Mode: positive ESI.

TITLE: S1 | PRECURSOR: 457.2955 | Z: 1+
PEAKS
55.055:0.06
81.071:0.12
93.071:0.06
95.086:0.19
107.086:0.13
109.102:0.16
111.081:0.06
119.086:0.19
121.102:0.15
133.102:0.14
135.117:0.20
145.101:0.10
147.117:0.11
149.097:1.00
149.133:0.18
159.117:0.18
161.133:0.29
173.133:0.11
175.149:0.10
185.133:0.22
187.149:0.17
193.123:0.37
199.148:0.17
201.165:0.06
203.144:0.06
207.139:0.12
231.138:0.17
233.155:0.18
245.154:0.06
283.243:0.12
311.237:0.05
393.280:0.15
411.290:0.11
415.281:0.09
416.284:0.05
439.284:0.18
Composition C28H41O5+; not identified further. Confidence 0.96. tR 15.4 min.
Peak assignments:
55.055 C4H7+
81.071 C6H9+
93.071 C7H9+
95.086 C7H11+
107.086 C8H11+
109.102 C8H13+
111.081 C7H11O+
119.086 C9H11+
121.102 C9H13+
133.102 C10H13+
135.117 C10H15+
145.101 C11H13+
147.117 C11H15+
149.097 C10H13O+
149.133 C11H17+
159.117 C12H15+
161.133 C12H17+
173.133 C13H17+
175.149 C13H19+
185.133 C14H17+
187.149 C14H19+
193.123 C12H17O2+
199.148 C15H19+
201.165 C15H21+
203.144 C14H19O+
207.139 C13H19O2+
233.155 C15H21O2+
245.154 C16H21O2+
283.243 C21H31+ (C7H10O5 lost)
393.280 C27H37O2+ (CH2O2 + H2O lost)
411.290 C27H39O3+ (CH2O2 lost)

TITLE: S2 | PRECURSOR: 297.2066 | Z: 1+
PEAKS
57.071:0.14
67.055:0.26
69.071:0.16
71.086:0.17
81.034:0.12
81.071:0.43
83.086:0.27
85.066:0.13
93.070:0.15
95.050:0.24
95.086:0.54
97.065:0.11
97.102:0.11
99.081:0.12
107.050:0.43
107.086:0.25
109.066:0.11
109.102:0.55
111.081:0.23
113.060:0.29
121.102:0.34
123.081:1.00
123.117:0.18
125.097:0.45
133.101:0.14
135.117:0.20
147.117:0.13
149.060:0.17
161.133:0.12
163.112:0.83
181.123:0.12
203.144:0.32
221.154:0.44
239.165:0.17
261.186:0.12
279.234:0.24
Tentative composition C17H29O4+. Confidence 0.79. tR 15.4 min.
Peak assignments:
57.071 C4H9+
67.055 C5H7+
69.071 C5H9+
71.086 C5H11+
81.034 C5H5O+
81.071 C6H9+
83.086 C6H11+
85.066 C5H9O+
93.070 C7H9+
95.050 C6H7O+
95.086 C7H11+
97.065 C6H9O+
97.102 C7H13+
99.081 C6H11O+ (C11H18O3 lost)
107.050 C7H7O+ (C10H22O3 lost)
107.086 C8H11+ (C9H18O4 lost)
109.066 C7H9O+ (C10H20O3 lost)
109.102 C8H13+ (C9H16O4 lost)
111.081 C7H11O+ (C10H18O3 lost)
113.060 C6H9O2+ (C11H20O2 lost)
121.102 C9H13+ (C8H16O4 lost)
123.081 C8H11O+ (C9H18O3 lost)
123.117 C9H15+ (C8H14O4 lost)
125.097 C8H13O+ (C9H16O3 lost)
133.101 C10H13+ (C7H16O4 lost)
135.117 C10H15+ (C7H14O4 lost)
147.117 C11H15+ (C6H14O4 lost)
149.060 C9H9O2+ (C8H20O2 lost)
161.133 C12H17+ (C5H12O4 lost)
163.112 C11H15O+ (C6H14O3 lost)
181.123 C11H17O2+ (C6H12O2 lost)
203.144 C14H19O+ (C3H10O3 lost)
221.154 C14H21O2+ (C3H8O2 lost)
239.165 C14H23O3+ (C3H6O lost)
261.186 C17H25O2+ (2 H2O lost)

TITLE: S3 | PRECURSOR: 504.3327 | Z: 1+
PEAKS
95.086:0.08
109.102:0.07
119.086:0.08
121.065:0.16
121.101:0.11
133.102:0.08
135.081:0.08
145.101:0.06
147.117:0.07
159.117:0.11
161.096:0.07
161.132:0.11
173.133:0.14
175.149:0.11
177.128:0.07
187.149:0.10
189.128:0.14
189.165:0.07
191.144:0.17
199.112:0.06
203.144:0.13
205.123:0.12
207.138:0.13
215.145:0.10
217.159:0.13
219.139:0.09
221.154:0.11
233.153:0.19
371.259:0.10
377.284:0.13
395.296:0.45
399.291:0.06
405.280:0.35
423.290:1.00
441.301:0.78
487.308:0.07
Composition C29H46NO6+; not identified further. Confidence 1.00. tR 15.5 min.
Peak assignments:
95.086 C7H11+
109.102 C8H13+
119.086 C9H11+
121.065 C8H9O+
121.101 C9H13+
133.102 C10H13+
135.081 C9H11O+
145.101 C11H13+
147.117 C11H15+
159.117 C12H15+
161.096 C11H13O+
161.132 C12H17+
173.133 C13H17+
175.149 C13H19+
177.128 C12H17O+
187.149 C14H19+
189.128 C13H17O+
189.165 C14H21+
191.144 C13H19O+
199.112 C14H15O+
203.144 C14H19O+
205.123 C13H17O2+
207.138 C13H19O2+
215.145 C15H19O+
217.159 C15H21O+
219.139 C14H19O2+
221.154 C14H21O2+
371.259 C24H35O3+ (C5H11NO3 lost)
377.284 C27H37O+ (C2H9NO5 lost)
395.296 C27H39O2+ (C2H7NO4 lost)
399.291 C26H39O3+ (C3H7NO3 lost)
405.280 C28H37O2+ (CH9NO4 lost)
423.290 C28H39O3+ (CH7NO3 lost)
441.301 C28H41O4+ (CH5NO2 lost)
487.308 C29H43O6+ (NH3 lost)

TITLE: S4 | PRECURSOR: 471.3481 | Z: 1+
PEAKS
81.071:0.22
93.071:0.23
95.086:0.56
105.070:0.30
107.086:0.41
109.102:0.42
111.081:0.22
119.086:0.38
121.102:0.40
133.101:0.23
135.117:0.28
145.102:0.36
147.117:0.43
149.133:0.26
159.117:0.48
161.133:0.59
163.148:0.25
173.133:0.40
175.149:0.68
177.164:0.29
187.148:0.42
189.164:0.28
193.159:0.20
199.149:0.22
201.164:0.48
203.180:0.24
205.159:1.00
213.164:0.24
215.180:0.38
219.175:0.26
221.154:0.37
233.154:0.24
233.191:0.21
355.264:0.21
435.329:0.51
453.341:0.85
C30H47O4+; most likely C30H46O4 as [M+H]+. No structure assigned. Confidence 0.80. tR 15.5 min.
Peak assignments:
81.071 C6H9+
93.071 C7H9+
95.086 C7H11+
105.070 C8H9+
107.086 C8H11+
109.102 C8H13+
111.081 C7H11O+
119.086 C9H11+
121.102 C9H13+
133.101 C10H13+
135.117 C10H15+
145.102 C11H13+
147.117 C11H15+
149.133 C11H17+
159.117 C12H15+
161.133 C12H17+
163.148 C12H19+
173.133 C13H17+
175.149 C13H19+
177.164 C13H21+
187.148 C14H19+
189.164 C14H21+
193.159 C13H21O+
199.149 C15H19+
201.164 C15H21+
203.180 C15H23+
205.159 C14H21O+
213.164 C16H21+
215.180 C16H23+
219.175 C15H23O+
221.154 C14H21O2+
233.154 C15H21O2+
233.191 C16H25O+
355.264 C24H35O2+ (C6H12O2 lost)
435.329 C30H43O2+ (2 H2O lost)
453.341 C30H45O3+ (H2O lost)
Chance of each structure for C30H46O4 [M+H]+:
C=C(C)C1CCC2(C(=O)O)CCC3(C)C(CCC4C5(C)CCC(=O)C(C)(C)C5C(O)CC43C)C12, p=18%
other, p=82%

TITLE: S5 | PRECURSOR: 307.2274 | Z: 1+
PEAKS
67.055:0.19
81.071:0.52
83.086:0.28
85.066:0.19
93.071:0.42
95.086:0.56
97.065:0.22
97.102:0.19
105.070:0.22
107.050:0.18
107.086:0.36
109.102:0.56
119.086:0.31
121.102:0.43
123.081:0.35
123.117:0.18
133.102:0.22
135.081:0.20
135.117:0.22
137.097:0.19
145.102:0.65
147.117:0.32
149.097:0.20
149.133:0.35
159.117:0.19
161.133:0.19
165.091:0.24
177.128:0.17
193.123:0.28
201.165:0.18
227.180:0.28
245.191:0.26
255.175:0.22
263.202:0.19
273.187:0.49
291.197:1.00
Composition C19H31O3+; not identified further. Confidence 1.00. tR 15.6 min.
Peak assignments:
67.055 C5H7+
81.071 C6H9+
83.086 C6H11+
85.066 C5H9O+
93.071 C7H9+
95.086 C7H11+
97.065 C6H9O+
97.102 C7H13+
105.070 C8H9+
107.050 C7H7O+
107.086 C8H11+
109.102 C8H13+ (C11H18O3 lost)
119.086 C9H11+ (C10H20O3 lost)
121.102 C9H13+ (C10H18O3 lost)
123.081 C8H11O+ (C11H20O2 lost)
123.117 C9H15+ (C10H16O3 lost)
133.102 C10H13+ (C9H18O3 lost)
135.081 C9H11O+ (C10H20O2 lost)
135.117 C10H15+ (C9H16O3 lost)
137.097 C9H13O+ (C10H18O2 lost)
145.102 C11H13+ (C8H18O3 lost)
147.117 C11H15+ (C8H16O3 lost)
149.097 C10H13O+ (C9H18O2 lost)
149.133 C11H17+ (C8H14O3 lost)
159.117 C12H15+ (C7H16O3 lost)
161.133 C12H17+ (C7H14O3 lost)
165.091 C10H13O2+ (C9H18O lost)
177.128 C12H17O+ (C7H14O2 lost)
193.123 C12H17O2+ (C7H14O lost)
201.165 C15H21+ (C4H10O3 lost)
227.180 C17H23+ (C2H8O3 lost)
245.191 C17H25O+ (C2H6O2 lost)
255.175 C18H23O+ (CH8O2 lost)
263.202 C17H27O2+ (C2H4O lost)
273.187 C18H25O2+ (CH6O lost)
291.197 C18H27O3+ (CH4 lost)

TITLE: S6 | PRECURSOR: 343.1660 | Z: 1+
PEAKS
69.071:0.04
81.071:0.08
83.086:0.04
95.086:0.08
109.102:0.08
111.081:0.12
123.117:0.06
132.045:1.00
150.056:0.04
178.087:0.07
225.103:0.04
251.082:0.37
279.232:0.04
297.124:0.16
C19H23N2O4+; most likely C19H22N2O4 as [M+H]+. No structure assigned. Likely class: Benzene and substituted derivatives. Confidence 0.97. tR 15.6 min.
Peak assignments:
69.071 C5H9+
81.071 C6H9+
83.086 C6H11+
95.086 C7H11+
109.102 C8H13+
111.081 C7H11O+
123.117 C9H15+
132.045 C8H6NO+
150.056 C8H8NO2+ (C11H15NO2 lost)
178.087 C10H12NO2+ (C9H11NO2 lost)
225.103 C14H13N2O+ (C5H10O3 lost)
297.124 C17H17N2O3+ (C2H6O lost)
Chance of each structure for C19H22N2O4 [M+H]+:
CCOC(=O)Nc1ccccc1Cc1ccccc1NC(=O)OCC, p=7%
CCOC(=O)Nc1ccc(Cc2ccc(NC(=O)OCC)cc2)cc1, p=7%
other, p=86%

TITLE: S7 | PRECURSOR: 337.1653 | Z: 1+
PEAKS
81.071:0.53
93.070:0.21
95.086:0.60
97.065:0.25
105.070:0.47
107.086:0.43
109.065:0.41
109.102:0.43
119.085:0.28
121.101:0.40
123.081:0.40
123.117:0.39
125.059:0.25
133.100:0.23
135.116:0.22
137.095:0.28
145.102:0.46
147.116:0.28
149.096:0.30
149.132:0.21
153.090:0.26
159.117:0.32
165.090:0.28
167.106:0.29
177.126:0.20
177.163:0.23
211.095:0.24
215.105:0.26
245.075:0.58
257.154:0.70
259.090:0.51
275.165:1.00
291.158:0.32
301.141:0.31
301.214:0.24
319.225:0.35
Composition C18H25O6+; not identified further. Confidence 0.90. tR 15.6 min.
Peak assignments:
81.071 C6H9+
93.070 C7H9+
95.086 C7H11+
97.065 C6H9O+
105.070 C8H9+
107.086 C8H11+
109.065 C7H9O+
109.102 C8H13+
119.085 C9H11+
121.101 C9H13+
123.081 C8H11O+
123.117 C9H15+
125.059 C7H9O2+
145.102 C11H13+ (C7H12O6 lost)
159.117 C12H15+ (C6H10O6 lost)
257.154 C17H21O2+ (CH4O4 lost)
275.165 C17H23O3+ (CH2O3 lost)

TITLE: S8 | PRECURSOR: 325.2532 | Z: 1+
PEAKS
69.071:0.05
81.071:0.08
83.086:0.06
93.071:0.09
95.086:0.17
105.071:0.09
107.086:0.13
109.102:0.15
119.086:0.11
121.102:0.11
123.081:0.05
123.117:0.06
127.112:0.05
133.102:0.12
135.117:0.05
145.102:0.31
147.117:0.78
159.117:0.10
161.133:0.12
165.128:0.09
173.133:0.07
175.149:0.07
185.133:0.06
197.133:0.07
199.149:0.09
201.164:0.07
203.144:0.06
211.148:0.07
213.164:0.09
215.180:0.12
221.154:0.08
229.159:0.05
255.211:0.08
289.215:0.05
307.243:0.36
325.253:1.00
Composition C23H33O+; not identified further. Confidence 0.99. tR 15.6 min.
Peak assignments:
69.071 C5H9+
81.071 C6H9+
83.086 C6H11+
93.071 C7H9+
95.086 C7H11+
105.071 C8H9+
107.086 C8H11+
109.102 C8H13+
119.086 C9H11+
121.102 C9H13+
123.081 C8H11O+
123.117 C9H15+
127.112 C8H15O+ (C15H18 lost)
133.102 C10H13+ (C13H20O lost)
135.117 C10H15+ (C13H18O lost)
145.102 C11H13+ (C12H20O lost)
147.117 C11H15+ (C12H18O lost)
159.117 C12H15+ (C11H18O lost)
161.133 C12H17+ (C11H16O lost)
165.128 C11H17O+ (C12H16 lost)
173.133 C13H17+ (C10H16O lost)
175.149 C13H19+ (C10H14O lost)
185.133 C14H17+ (C9H16O lost)
197.133 C15H17+ (C8H16O lost)
199.149 C15H19+ (C8H14O lost)
201.164 C15H21+ (C8H12O lost)
203.144 C14H19O+ (C9H14 lost)
211.148 C16H19+ (C7H14O lost)
213.164 C16H21+ (C7H12O lost)
215.180 C16H23+ (C7H10O lost)
229.159 C16H21O+ (C7H12 lost)
307.243 C23H31+ (H2O lost)
325.253 precursor

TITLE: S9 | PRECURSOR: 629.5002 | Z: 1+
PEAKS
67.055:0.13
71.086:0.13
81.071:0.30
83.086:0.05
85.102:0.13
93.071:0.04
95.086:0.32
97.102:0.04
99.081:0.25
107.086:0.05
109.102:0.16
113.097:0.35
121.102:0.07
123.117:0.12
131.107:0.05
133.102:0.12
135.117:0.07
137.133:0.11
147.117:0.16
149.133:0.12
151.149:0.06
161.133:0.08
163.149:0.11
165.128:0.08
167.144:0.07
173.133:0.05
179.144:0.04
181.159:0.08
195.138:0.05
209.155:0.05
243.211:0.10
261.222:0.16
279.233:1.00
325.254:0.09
Composition C36H69O8+; not identified further. Confidence 0.96. tR 15.7 min.
Peak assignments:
67.055 C5H7+
71.086 C5H11+
81.071 C6H9+
83.086 C6H11+
85.102 C6H13+
93.071 C7H9+
95.086 C7H11+
97.102 C7H13+
99.081 C6H11O+
107.086 C8H11+
109.102 C8H13+
113.097 C7H13O+
121.102 C9H13+
123.117 C9H15+
131.107 C7H15O2+
133.102 C10H13+
135.117 C10H15+
137.133 C10H17+
147.117 C11H15+
149.133 C11H17+
151.149 C11H19+
161.133 C12H17+
163.149 C12H19+
165.128 C11H17O+
167.144 C11H19O+
173.133 C13H17+
179.144 C12H19O+
181.159 C12H21O+
195.138 C12H19O2+
209.155 C13H21O2+
243.211 C18H27+
261.222 C18H29O+
279.233 C18H31O2+
325.254 C23H33O+

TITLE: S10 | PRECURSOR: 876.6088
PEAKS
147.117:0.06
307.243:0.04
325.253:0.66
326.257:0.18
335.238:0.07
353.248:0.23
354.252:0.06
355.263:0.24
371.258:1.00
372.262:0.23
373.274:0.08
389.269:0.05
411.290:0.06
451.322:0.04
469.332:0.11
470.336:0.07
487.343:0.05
No confident match or formula. tR 15.7 min.

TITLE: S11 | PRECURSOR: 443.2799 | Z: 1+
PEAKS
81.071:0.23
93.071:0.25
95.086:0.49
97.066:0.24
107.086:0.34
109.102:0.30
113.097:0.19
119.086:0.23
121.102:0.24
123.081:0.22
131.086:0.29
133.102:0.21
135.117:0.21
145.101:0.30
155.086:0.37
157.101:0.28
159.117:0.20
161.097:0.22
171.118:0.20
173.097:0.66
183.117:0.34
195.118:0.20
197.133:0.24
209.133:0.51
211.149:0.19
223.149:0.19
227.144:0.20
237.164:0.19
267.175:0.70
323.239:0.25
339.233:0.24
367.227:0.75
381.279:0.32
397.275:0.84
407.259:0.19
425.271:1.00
Composition C27H39O5+; not identified further. Confidence 1.00. tR 15.7 min.
Peak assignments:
81.071 C6H9+
93.071 C7H9+
95.086 C7H11+
97.066 C6H9O+
107.086 C8H11+
109.102 C8H13+
113.097 C7H13O+
119.086 C9H11+
121.102 C9H13+
123.081 C8H11O+
131.086 C10H11+
133.102 C10H13+
135.117 C10H15+
145.101 C11H13+
155.086 C12H11+
157.101 C12H13+
159.117 C12H15+
161.097 C11H13O+
171.118 C13H15+
173.097 C12H13O+
183.117 C14H15+
195.118 C15H15+
197.133 C15H17+
209.133 C16H17+
211.149 C16H19+
223.149 C17H19+
227.144 C16H19O+
237.164 C18H21+
267.175 C19H23O+ (C8H16O4 lost)
323.239 C23H31O+ (C4H8O4 lost)
339.233 C23H31O2+ (C4H8O3 lost)
367.227 C24H31O3+ (C3H8O2 lost)
381.279 C26H37O2+ (CH2O3 lost)
397.275 C26H37O3+ (CH2O2 lost)
407.259 C27H35O3+ (2 H2O lost)
425.271 C27H37O4+ (H2O lost)

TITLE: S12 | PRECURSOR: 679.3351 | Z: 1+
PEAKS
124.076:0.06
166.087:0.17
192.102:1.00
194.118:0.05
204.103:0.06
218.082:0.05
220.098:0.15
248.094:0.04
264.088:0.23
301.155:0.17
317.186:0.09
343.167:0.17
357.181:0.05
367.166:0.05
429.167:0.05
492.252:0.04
Unknown. tR 15.7 min.

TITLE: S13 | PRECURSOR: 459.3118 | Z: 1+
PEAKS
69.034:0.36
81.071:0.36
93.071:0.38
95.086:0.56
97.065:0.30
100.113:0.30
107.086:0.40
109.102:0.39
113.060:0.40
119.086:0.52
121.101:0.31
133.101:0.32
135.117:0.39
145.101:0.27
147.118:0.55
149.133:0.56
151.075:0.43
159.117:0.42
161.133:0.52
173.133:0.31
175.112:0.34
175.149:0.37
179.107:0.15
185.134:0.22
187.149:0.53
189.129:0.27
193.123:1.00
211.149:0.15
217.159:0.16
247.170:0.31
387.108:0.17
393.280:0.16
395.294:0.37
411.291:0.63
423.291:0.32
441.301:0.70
Composition C28H43O5+; not identified further. Confidence 1.00. tR 15.8 min.
Peak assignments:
69.034 C4H5O+
81.071 C6H9+
93.071 C7H9+
95.086 C7H11+
97.065 C6H9O+
107.086 C8H11+
109.102 C8H13+
113.060 C6H9O2+
119.086 C9H11+
121.101 C9H13+
133.101 C10H13+
135.117 C10H15+
145.101 C11H13+
147.118 C11H15+
149.133 C11H17+
151.075 C9H11O2+
159.117 C12H15+
161.133 C12H17+
173.133 C13H17+
175.112 C12H15O+
175.149 C13H19+
179.107 C11H15O2+
185.134 C14H17+
187.149 C14H19+
189.129 C13H17O+
193.123 C12H17O2+
211.149 C16H19+
217.159 C15H21O+
247.170 C16H23O2+
393.280 C27H37O2+ (CH6O3 lost)
411.291 C27H39O3+ (CH4O2 lost)
423.291 C28H39O3+ (2 H2O lost)
441.301 C28H41O4+ (H2O lost)

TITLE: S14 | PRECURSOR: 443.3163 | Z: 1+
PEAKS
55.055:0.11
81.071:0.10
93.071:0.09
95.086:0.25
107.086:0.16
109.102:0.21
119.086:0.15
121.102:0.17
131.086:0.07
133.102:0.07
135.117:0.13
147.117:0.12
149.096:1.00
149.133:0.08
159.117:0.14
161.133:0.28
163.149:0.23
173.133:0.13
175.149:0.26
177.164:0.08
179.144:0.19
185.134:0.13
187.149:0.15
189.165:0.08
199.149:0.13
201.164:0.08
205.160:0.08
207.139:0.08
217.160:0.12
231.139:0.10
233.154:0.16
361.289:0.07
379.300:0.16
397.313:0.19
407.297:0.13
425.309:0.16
C28H43O4+; most likely C28H42O4 as [M+H]+. No structure assigned. Confidence 0.88. tR 15.9 min.
Peak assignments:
55.055 C4H7+
81.071 C6H9+
93.071 C7H9+
95.086 C7H11+
107.086 C8H11+
109.102 C8H13+
119.086 C9H11+
121.102 C9H13+
131.086 C10H11+
133.102 C10H13+
135.117 C10H15+
147.117 C11H15+
149.096 C10H13O+
149.133 C11H17+
159.117 C12H15+
161.133 C12H17+
163.149 C12H19+
173.133 C13H17+
175.149 C13H19+
177.164 C13H21+
179.144 C12H19O+
185.134 C14H17+
187.149 C14H19+
189.165 C14H21+
199.149 C15H19+
201.164 C15H21+
205.160 C14H21O+
207.139 C13H19O2+
217.160 C15H21O+
231.139 C15H19O2+
233.154 C15H21O2+
361.289 C27H37+ (CH6O4 lost)
379.300 C27H39O+ (CH2O2 + H2O lost)
397.313 C27H41O2+ (CH2O2 lost)
407.297 C28H39O2+ (2 H2O lost)

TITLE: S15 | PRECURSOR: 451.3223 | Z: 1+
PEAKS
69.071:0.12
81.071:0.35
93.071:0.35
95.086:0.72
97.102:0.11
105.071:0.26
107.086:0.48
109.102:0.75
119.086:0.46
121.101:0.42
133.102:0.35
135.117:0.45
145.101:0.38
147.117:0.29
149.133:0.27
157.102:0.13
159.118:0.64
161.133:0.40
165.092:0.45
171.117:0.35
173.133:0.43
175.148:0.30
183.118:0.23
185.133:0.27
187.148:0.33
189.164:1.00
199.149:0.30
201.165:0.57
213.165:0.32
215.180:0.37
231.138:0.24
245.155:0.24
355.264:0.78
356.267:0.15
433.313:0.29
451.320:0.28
Composition C30H43O3+; not identified further. Confidence 0.98. tR 15.9 min.
Peak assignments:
69.071 C5H9+
81.071 C6H9+
93.071 C7H9+
95.086 C7H11+
97.102 C7H13+
105.071 C8H9+
107.086 C8H11+
109.102 C8H13+
119.086 C9H11+
121.101 C9H13+
133.102 C10H13+
135.117 C10H15+
145.101 C11H13+
147.117 C11H15+
149.133 C11H17+
157.102 C12H13+
159.118 C12H15+
161.133 C12H17+
165.092 C10H13O2+
171.117 C13H15+
173.133 C13H17+
175.148 C13H19+
183.118 C14H15+
185.133 C14H17+
187.148 C14H19+
189.164 C14H21+
199.149 C15H19+
201.165 C15H21+
213.165 C16H21+
215.180 C16H23+
231.138 C15H19O2+
245.155 C16H21O2+
355.264 C24H35O2+ (C6H8O lost)
433.313 C30H41O2+ (H2O lost)
451.320 precursor

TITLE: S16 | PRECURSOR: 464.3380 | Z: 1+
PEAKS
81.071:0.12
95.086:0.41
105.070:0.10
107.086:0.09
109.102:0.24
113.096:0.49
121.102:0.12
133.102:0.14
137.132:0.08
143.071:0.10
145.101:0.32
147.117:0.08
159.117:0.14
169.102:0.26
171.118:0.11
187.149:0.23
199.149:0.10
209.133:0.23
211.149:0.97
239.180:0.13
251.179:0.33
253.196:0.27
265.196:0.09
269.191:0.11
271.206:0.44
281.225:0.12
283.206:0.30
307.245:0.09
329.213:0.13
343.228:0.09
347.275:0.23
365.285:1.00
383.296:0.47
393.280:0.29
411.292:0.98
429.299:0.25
C27H46NO5+; most likely C27H42O5 as [M+NH4]+. No structure assigned. Likely class: Steroids and steroid derivatives. Confidence 0.97. tR 15.9 min.
Peak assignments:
81.071 C6H9+
95.086 C7H11+
105.070 C8H9+
107.086 C8H11+
109.102 C8H13+
113.096 C7H13O+
121.102 C9H13+
133.102 C10H13+
137.132 C10H17+
143.071 C7H11O3+
145.101 C11H13+
147.117 C11H15+
159.117 C12H15+
169.102 C13H13+
171.118 C13H15+
187.149 C14H19+
199.149 C15H19+
209.133 C16H17+
211.149 C16H19+
239.180 C18H23+
251.179 C19H23+
253.196 C19H25+
271.206 C19H27O+ (C8H19NO4 lost)
347.275 C26H35+ (CH11NO5 lost)
365.285 C26H37O+ (CH9NO4 lost)
383.296 C26H39O2+ (CH7NO3 lost)
393.280 C27H37O2+ (H9NO3 lost)
411.292 C27H39O3+ (2 H2O + NH3 lost)

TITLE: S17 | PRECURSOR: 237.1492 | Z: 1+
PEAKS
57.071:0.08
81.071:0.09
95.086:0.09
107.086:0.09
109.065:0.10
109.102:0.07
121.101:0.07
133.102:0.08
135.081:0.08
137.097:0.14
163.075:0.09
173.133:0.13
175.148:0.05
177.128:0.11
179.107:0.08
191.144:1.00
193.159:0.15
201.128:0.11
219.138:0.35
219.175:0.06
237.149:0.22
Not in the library, but it fragments like a known compound (CC(C(=O)O)=C1CCC2(C)CCC(O)C(C)C2C1=O) offset by -30.0106 = -CH2O. Ion C14H21O3+, neutral C14H20O3. The scaffold is a hypothesis. tR 16.0 min.
Peak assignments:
81.071 C6H9+ (C8H12O3 lost)
95.086 C7H11+ (C7H10O3 lost)
107.086 C8H11+ (C6H10O3 lost)
109.065 C7H9O+ (C7H12O2 lost)
109.102 C8H13+ (C6H8O3 lost)
121.101 C9H13+ (C5H8O3 lost)
133.102 C10H13+ (C4H8O3 lost)
137.097 C9H13O+ (C5H8O2 lost)
173.133 C13H17+ (CH2O2 + H2O lost)
175.148 C13H19+ (CH2O3 lost)
177.128 C12H17O+ (C2H4O2 lost)
191.144 C13H19O+ (CH2O2 lost)
193.159 C13H21O+ (CO2 lost)
201.128 C14H17O+ (2 H2O lost)
219.138 C14H19O2+ (H2O lost)
237.149 precursor

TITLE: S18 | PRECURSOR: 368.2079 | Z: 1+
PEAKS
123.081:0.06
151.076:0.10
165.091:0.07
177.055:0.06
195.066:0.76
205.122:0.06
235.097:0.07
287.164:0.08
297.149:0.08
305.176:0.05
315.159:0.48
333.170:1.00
C19H30NO6+; most likely C19H26O6 as [M+NH4]+. No structure assigned. Confidence 0.97. tR 16.0 min.
Peak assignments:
123.081 C8H11O+
151.076 C9H11O2+
165.091 C10H13O2+
177.055 C10H9O3+ (C9H21NO3 lost)
195.066 C10H11O4+ (C9H19NO2 lost)
205.122 C13H17O2+ (C6H13NO4 lost)
235.097 C13H15O4+ (C6H15NO2 lost)
297.149 C19H21O3+ (H9NO3 lost)
305.176 C18H25O4+ (CH5NO2 lost)
315.159 C19H23O4+ (2 H2O + NH3 lost)
333.170 C19H25O5+ (H2O + NH3 lost)

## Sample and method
Sample origin: Mus musculus
Mass spectrometer: Q-Exactive
Study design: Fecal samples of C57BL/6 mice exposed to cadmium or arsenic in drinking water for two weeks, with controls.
Preparation in this study: Fecal samples; nanoLC (EASY nLC-1000) with C18 pre-column and 15 cm self-packed column, 0.1% formic acid/80% acetonitrile gradient; Q-Exactive, data-dependent Top 10, HCD NCE 30.
Method: nanoLC Q-Exactive positive DDA
Material: feces
Time: 2 weeks exposure
Medium: drinking water
Strain: C57BL/6
Dataset: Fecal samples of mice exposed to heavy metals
Tags: C57BL/6, heavy metal exposure, gut microbiome, gut metabolites
Repository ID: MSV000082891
